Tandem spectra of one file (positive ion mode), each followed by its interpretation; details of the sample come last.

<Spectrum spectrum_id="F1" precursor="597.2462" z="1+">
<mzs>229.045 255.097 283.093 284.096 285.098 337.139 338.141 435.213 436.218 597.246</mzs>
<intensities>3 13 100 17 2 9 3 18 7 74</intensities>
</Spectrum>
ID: Ion C34H38NaO8+, likely [M+Na]+ of C34H38O8; structure open. Likely class: Coumarins and derivatives. (p = 0.98). Retention time: 8.0 min.

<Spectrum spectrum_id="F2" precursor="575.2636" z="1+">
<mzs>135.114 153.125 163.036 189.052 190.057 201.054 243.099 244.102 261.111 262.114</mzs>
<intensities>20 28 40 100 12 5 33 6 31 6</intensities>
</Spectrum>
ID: The ion is C34H39O8+. Another ion of the same compound would help confirm this. (p = 0.96). Retention time: 8.0 min.

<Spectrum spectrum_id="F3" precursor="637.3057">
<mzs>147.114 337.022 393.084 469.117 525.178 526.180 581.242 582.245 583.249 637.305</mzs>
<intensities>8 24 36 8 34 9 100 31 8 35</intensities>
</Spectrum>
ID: Unassigned. Retention time: 8.8 min.

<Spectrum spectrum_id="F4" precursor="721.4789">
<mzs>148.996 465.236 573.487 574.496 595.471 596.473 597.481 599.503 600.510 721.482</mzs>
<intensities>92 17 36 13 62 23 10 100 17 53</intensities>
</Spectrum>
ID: Not annotated. Retention time: 10.3 min.

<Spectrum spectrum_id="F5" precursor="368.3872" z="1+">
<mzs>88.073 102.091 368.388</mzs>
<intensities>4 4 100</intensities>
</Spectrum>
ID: Assigned ions: 102.091 C5H12NO+, 88.073 C4H10NO+. Ion C24H50NO+, likely [M+H]+ of C24H49NO; structure open. (p = 0.98). Retention time: 10.9 min.
Structure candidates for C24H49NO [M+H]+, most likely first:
  tetracosanamide, CCCCCCCCCCCCCCCCCCCCCCCC(N)=O 0.07
  4-icosylmorpholine, CCCCCCCCCCCCCCCCCCCCN1CCOCC1 0.05
  other 0.88

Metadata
Source given for the study: food metagenome
MS platform: maXis
Sample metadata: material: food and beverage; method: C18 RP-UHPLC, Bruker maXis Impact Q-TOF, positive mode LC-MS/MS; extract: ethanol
Project: Global Foodomics dataset 3500
